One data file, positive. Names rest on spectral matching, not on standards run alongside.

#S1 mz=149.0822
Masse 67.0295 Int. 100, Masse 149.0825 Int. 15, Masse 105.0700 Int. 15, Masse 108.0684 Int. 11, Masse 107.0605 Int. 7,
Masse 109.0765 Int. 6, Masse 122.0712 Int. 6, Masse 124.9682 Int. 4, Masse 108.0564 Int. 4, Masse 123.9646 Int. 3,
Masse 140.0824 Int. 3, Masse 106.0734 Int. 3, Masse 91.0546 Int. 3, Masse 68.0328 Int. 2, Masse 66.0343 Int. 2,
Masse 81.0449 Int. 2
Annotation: The ion is C7H9N4+. Confidence 1.00. RT = 350 s.
Peak formulas, by exact mass: 67.0295 C3H3N2+ loss of C4H6N2; 107.0605 C6H7N2+ loss of CH2N2; 108.0684 C6H8N2+•; 109.0765 C6H9N2+ loss of CN2; 122.0712 C6H8N3+ loss of HCN; 149.0825 precursor

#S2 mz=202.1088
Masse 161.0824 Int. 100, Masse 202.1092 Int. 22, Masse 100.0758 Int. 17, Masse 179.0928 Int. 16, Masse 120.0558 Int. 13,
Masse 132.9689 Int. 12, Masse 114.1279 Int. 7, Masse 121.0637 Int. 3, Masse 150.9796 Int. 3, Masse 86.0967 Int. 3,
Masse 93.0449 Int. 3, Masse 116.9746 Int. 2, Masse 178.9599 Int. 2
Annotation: The ion is C10H12N5+. Confidence 1.00. RT = 350 s.
Peak formulas, by exact mass: 120.0558 C6H6N3+ loss of C4H6N2; 161.0824 C8H9N4+ loss of C2H3N; 202.1092 precursor

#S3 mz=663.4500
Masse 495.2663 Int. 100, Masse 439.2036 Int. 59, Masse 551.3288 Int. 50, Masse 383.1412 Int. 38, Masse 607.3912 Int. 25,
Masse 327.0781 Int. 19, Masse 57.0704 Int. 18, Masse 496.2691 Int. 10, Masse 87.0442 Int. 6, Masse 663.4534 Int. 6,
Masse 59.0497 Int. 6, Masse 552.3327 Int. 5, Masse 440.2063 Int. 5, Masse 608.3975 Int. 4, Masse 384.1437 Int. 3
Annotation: Level 2: Tris(2,4-di-tert-butylphenyl)phosphate | C42H63O4P | [M+H]+ | CC(C)(C)c1ccc(OP(=O)(Oc2ccc(C(C)(C)C)cc2C(C)(C)C)Oc2ccc(C(C)(C)C)cc2C(C)(C)C)c(C(C)(C)C)c1. Class: Organic acids and derivatives / Organic phosphoric acids and derivatives. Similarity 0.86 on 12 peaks. RT = 352 s.
Peak formulas, by exact mass: 327.0781 C18H16O4P+; 383.1412 C22H24O4P+; 439.2036 C26H32O4P+; 495.2663 C30H40O4P+; 551.3288 C34H48O4P+; 607.3912 C38H56O4P+ loss of C4H8; 663.4534 precursor

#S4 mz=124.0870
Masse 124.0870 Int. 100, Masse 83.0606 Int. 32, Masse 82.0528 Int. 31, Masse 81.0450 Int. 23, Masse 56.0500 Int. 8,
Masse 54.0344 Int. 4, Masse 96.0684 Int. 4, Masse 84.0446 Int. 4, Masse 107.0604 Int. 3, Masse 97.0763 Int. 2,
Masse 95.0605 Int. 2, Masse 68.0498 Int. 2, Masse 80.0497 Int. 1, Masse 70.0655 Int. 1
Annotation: The ion is C6H10N3+. Confidence 1.00. RT = 353 s.
Peak formulas, by exact mass: 54.0344 C3H4N+ loss of C3H6N2; 56.0500 C3H6N+ loss of C3H4N2; 68.0498 C4H6N+ loss of C2H4N2; 81.0450 C4H5N2+ loss of C2H5N; 83.0606 C4H7N2+ loss of C2H3N; 95.0605 C5H7N2+ loss of CH3N; 97.0763 C5H9N2+ loss of HCN; 107.0604 C6H7N2+ loss of NH3; 124.0870 precursor

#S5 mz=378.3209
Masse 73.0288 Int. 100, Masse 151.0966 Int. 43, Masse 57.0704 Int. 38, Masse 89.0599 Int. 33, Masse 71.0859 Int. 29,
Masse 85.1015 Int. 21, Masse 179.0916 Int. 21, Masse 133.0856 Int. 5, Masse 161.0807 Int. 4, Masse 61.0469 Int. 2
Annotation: The ion is C20H44NO5+. Confidence 0.99. RT = 365 s.
Peak formulas, by exact mass: 57.0704 C4H9+; 71.0859 C5H11+; 73.0288 C3H5O2+; 85.1015 C6H13+; 151.0966 C6H15O4+; 161.0807 C7H13O4+; 179.0916 C7H15O5+

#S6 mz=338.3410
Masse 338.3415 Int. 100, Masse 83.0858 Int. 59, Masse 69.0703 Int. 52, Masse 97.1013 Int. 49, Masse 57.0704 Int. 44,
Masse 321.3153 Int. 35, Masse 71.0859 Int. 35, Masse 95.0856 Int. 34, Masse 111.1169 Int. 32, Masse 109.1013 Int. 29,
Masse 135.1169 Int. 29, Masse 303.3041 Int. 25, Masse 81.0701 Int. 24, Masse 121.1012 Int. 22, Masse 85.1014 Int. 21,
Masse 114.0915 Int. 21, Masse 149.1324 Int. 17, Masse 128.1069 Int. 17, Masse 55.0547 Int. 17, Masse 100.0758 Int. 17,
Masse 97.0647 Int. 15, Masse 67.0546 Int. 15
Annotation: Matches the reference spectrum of FA 22:1 amide: C22H43NO, ion [M+H]+. Compound class: fatty acid amide. RT = 370 s.
Peak formulas, by exact mass: 55.0547 C4H7+; 57.0704 C4H9+; 67.0546 C5H7+; 69.0703 C5H9+; 71.0859 C5H11+; 81.0701 C6H9+; 83.0858 C6H11+; 85.1014 C6H13+; 95.0856 C7H11+; 97.0647 C6H9O+; 97.1013 C7H13+; 100.0758 C5H10NO+; 109.1013 C8H13+; 111.1169 C8H15+; 114.0915 C6H12NO+; 121.1012 C9H13+; 128.1069 C7H14NO+; 135.1169 C10H15+; 149.1324 C11H17+; 303.3041 C22H39+ loss of H2O + NH3; 321.3153 C22H41O+ loss of NH3; 338.3415 precursor

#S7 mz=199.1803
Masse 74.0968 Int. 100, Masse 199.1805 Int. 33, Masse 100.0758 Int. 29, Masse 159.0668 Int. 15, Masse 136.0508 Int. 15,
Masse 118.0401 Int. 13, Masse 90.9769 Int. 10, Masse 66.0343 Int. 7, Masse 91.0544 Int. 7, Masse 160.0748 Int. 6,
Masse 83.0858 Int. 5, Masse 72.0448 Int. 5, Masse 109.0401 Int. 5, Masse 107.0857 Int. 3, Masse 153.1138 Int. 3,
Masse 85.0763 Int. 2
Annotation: Ion C11H23N2O+, likely [M+H]+ of C11H22N2O; structure open. Likely class: Organic carbonic acids and derivatives. Confidence 0.96. RT = 371 s.
Peak formulas, by exact mass: 66.0343 C4H4N+; 72.0448 C3H6NO+; 74.0968 C4H12N+; 83.0858 C6H11+; 91.0544 C7H7+; 100.0758 C5H10NO+ loss of C6H13N; 199.1805 precursor
Possible structures for C11H22N2O [M+H]+ (probability): 3-cyclohexyl-1,1-diethylurea, CCN(CC)C(=O)NC1CCCCC1, p=0.42; 3-(cyclopentylmethyl)-1,1-diethylurea, CCN(CC)C(=O)NCC1CCCC1, p=0.05; none of these, p=0.53

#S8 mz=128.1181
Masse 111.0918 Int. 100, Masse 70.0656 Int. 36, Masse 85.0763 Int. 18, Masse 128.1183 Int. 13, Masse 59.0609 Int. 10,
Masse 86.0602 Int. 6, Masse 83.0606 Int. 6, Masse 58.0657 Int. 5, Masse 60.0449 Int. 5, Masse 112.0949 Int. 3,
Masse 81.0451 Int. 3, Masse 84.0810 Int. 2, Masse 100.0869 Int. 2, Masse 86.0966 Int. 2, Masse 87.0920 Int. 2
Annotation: The ion is C6H14N3+. Confidence 1.00. RT = 373 s.
Peak formulas, by exact mass: 58.0657 C3H8N+ loss of C3H6N2; 59.0609 C2H7N2+ loss of C4H7N; 70.0656 C4H8N+ loss of C2H6N2; 83.0606 C4H7N2+ loss of C2H7N; 85.0763 C4H9N2+ loss of C2H5N; 111.0918 C6H11N2+ loss of NH3; 128.1183 precursor
Possible structures for C6H13N3 [M+H]+ (probability): 2-(2-methyl-4,5-dihydroimidazol-1-yl)ethanamine, CC1=NCCN1CCN, p=0.10; none of these, p=0.90

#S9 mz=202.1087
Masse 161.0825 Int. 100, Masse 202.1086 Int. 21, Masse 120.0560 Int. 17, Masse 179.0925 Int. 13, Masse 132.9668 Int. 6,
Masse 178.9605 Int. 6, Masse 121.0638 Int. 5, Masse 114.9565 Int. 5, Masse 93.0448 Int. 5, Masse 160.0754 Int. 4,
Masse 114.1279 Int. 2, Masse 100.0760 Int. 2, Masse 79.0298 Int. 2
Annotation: The ion is C10H12N5+. Confidence 1.00. RT = 373 s.
Peak formulas, by exact mass: 93.0448 C5H5N2+; 120.0560 C6H6N3+ loss of C4H6N2; 161.0825 C8H9N4+ loss of C2H3N; 202.1086 precursor

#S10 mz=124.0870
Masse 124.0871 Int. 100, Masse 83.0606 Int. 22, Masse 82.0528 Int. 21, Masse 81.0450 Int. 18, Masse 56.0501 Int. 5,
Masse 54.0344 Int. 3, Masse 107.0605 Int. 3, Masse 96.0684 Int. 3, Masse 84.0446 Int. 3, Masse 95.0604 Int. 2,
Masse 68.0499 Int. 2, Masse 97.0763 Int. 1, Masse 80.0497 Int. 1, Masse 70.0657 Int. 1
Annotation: The ion is C6H10N3+. Confidence 1.00. RT = 374 s.
Peak formulas, by exact mass: 54.0344 C3H4N+ loss of C3H6N2; 56.0501 C3H6N+ loss of C3H4N2; 68.0499 C4H6N+ loss of C2H4N2; 81.0450 C4H5N2+ loss of C2H5N; 83.0606 C4H7N2+ loss of C2H3N; 95.0604 C5H7N2+ loss of CH3N; 97.0763 C5H9N2+ loss of HCN; 107.0605 C6H7N2+ loss of NH3; 124.0871 precursor

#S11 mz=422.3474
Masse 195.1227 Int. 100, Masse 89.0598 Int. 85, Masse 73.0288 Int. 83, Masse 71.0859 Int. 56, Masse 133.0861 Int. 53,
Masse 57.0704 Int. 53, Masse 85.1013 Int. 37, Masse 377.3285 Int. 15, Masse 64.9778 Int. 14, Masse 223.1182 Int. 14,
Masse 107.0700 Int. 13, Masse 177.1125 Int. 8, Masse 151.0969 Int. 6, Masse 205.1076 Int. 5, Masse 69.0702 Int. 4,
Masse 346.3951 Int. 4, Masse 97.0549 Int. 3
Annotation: Ion C22H48NO6+, likely [M+NH4]+ of C22H44O6; structure open. Likely class: Carboxylic acids and derivatives. Confidence 0.94. RT = 376 s.
Peak formulas, by exact mass: 57.0704 C4H9+; 71.0859 C5H11+; 73.0288 C3H5O2+; 85.1013 C6H13+; 107.0700 C4H11O3+; 151.0969 C6H15O4+; 195.1227 C8H19O5+; 205.1076 C9H17O5+; 223.1182 C9H19O6+; 377.3285 C21H45O5+ loss of CH3NO
Possible structures for C22H44O6 [M+NH4]+ (probability): CCCCCCCCCCCCCOCCOCCOCCOCCOC=O (in silico), p=0.20; none of these, p=0.80

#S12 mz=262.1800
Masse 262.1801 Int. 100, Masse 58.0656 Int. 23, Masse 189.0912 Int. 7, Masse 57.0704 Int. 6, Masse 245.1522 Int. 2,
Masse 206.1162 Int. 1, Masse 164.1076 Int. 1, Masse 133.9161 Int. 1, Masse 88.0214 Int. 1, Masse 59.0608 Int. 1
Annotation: The ion is C16H24NO2+. Confidence 1.00. RT = 383 s.
Peak formulas, by exact mass: 57.0704 C4H9+; 58.0656 C3H8N+; 164.1076 C10H14NO+ loss of C6H10O; 189.0912 C12H13O2+ loss of C4H11N; 262.1801 precursor

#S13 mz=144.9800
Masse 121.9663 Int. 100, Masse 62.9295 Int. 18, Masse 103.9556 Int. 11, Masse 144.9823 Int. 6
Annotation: Not annotated. RT = 388 s

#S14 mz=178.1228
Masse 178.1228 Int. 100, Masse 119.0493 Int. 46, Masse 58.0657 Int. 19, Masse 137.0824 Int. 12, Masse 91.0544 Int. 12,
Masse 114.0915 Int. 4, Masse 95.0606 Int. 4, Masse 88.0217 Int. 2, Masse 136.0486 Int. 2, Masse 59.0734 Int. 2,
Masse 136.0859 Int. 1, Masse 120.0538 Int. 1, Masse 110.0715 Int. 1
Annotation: The ion is C11H16NO+. Confidence 1.00. RT = 390 s.
Peak formulas, by exact mass: 58.0657 C3H8N+; 91.0544 C7H7+ loss of C4H9NO; 114.0915 C6H12NO+ loss of C5H4; 119.0493 C8H7O+ loss of C3H9N; 178.1228 precursor
Possible structures for C11H16NO [M]+ (probability): trimethyl(phenacyl)azanium, C[N+](C)(C)CC(=O)c1ccccc1, p=0.45; (4-formylphenyl)methyl-trimethylazanium, C[N+](C)(C)Cc1ccc(C=O)cc1, p=0.07; trimethyl-(2-oxo-1-phenylethyl)azanium, C[N+](C)(C)C(C=O)c1ccccc1, p=0.04; none of these, p=0.44

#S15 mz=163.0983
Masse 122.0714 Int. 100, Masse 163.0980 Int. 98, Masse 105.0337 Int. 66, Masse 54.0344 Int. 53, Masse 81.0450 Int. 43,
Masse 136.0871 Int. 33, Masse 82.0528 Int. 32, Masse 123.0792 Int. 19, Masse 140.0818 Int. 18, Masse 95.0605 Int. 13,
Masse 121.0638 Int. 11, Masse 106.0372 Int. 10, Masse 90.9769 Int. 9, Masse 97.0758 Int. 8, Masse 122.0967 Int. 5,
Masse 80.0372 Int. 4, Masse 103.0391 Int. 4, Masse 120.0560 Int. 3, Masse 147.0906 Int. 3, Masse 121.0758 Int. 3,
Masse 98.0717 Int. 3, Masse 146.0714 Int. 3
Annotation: The ion is C8H11N4+. Confidence 1.00. RT = 394 s.
Peak formulas, by exact mass: 54.0344 C3H4N+; 81.0450 C4H5N2+ loss of C4H6N2; 95.0605 C5H7N2+ loss of C3H4N2; 97.0758 C5H9N2+ loss of C3H2N2; 121.0638 C6H7N3+•; 122.0714 C6H8N3+ loss of C2H3N; 123.0792 C6H9N3+•; 136.0871 C7H10N3+ loss of HCN; 163.0980 precursor

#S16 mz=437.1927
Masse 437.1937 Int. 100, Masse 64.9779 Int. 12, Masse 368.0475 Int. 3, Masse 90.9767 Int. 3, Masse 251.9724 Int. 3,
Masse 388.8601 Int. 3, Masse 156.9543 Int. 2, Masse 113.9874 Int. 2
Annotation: No annotation. RT = 397 s

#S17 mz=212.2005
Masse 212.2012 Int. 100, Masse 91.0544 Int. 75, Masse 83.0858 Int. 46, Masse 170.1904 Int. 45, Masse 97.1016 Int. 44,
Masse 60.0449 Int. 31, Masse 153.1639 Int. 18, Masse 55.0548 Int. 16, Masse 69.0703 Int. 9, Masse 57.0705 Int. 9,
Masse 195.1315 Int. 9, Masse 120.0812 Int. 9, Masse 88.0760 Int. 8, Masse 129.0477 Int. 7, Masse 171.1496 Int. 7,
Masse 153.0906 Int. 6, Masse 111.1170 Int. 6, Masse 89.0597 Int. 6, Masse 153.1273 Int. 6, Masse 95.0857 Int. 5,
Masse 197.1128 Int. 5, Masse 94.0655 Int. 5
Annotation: The ion is C13H26NO+. Confidence 1.00. RT = 408 s.
Peak formulas, by exact mass: 55.0548 C4H7+; 57.0705 C4H9+; 60.0449 C2H6NO+; 69.0703 C5H9+; 83.0858 C6H11+; 88.0760 C4H10NO+; 91.0544 C7H7+; 94.0655 C6H8N+; 95.0857 C7H11+; 97.1016 C7H13+; 111.1170 C8H15+; 153.1273 C10H17O+ loss of C3H9N; 153.1639 C11H21+ loss of C2H5NO; 170.1904 C11H24N+ loss of C2H2O; 212.2012 precursor

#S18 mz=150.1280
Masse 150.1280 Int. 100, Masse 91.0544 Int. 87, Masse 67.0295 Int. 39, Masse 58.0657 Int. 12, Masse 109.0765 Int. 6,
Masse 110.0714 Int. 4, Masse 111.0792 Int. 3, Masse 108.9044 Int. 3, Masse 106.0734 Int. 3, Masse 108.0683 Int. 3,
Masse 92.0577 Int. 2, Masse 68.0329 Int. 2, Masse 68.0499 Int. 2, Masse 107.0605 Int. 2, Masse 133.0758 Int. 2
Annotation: The ion is C10H16N+. Likely class: Benzene and substituted derivatives. Confidence 1.00. RT = 410 s.
Peak formulas, by exact mass: 58.0657 C3H8N+ loss of C7H8; 91.0544 C7H7+ loss of C3H9N; 150.1280 precursor

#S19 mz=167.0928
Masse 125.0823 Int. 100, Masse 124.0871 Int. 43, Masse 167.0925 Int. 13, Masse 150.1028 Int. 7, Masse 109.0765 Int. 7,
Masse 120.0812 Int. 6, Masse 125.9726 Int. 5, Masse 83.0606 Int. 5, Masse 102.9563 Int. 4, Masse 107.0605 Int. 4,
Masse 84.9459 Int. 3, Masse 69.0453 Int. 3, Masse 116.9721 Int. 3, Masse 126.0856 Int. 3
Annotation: Ion C7H11N4O+, likely [M+H]+ of C7H10N4O; structure open. Likely class: Organonitrogen compounds. Confidence 0.93. RT = 412 s.
Peak formulas, by exact mass: 83.0606 C4H7N2+ loss of C3H4N2O; 109.0765 C6H9N2+ loss of CH2N2O; 124.0871 C6H10N3+ loss of HNCO; 125.0823 C5H9N4+ loss of C2H2O; 167.0925 precursor
Possible structures for C7H10N4O [M+H]+ (probability): CC(=O)Nc1nc(C)nc(C)n1 (in silico), p=0.06; CC(=O)Nc1nnc(C)c(C)n1 (in silico), p=0.05; N-[6-(methylamino)pyrimidin-4-yl]acetamide, CNc1cc(NC(C)=O)ncn1, p=0.04; none of these, p=0.85

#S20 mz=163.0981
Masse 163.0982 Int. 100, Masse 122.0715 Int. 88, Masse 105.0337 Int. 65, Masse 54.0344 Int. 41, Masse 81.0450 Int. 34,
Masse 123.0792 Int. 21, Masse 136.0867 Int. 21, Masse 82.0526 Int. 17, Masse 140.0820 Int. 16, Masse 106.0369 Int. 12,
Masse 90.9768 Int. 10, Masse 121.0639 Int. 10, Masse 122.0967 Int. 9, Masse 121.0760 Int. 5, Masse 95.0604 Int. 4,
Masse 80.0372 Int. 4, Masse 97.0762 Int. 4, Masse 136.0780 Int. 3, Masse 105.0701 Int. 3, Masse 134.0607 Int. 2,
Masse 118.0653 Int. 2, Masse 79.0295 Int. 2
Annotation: The ion is C8H11N4+. Confidence 0.97. RT = 416 s.
Peak formulas, by exact mass: 54.0344 C3H4N+; 81.0450 C4H5N2+ loss of C4H6N2; 95.0604 C5H7N2+ loss of C3H4N2; 97.0762 C5H9N2+ loss of C3H2N2; 121.0639 C6H7N3+•; 121.0760 C7H9N2+ loss of CH2N2; 122.0715 C6H8N3+ loss of C2H3N; 123.0792 C6H9N3+•; 136.0867 C7H10N3+ loss of HCN; 163.0982 precursor

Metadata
Source: Homo sapiens
Acquired on: Q Exactive
This injection: material: urine; clinical group: healthy; extract: methanol; method: C18 positive ESI, Q Exactive
Dataset: Amerindians UrbanizationGradient
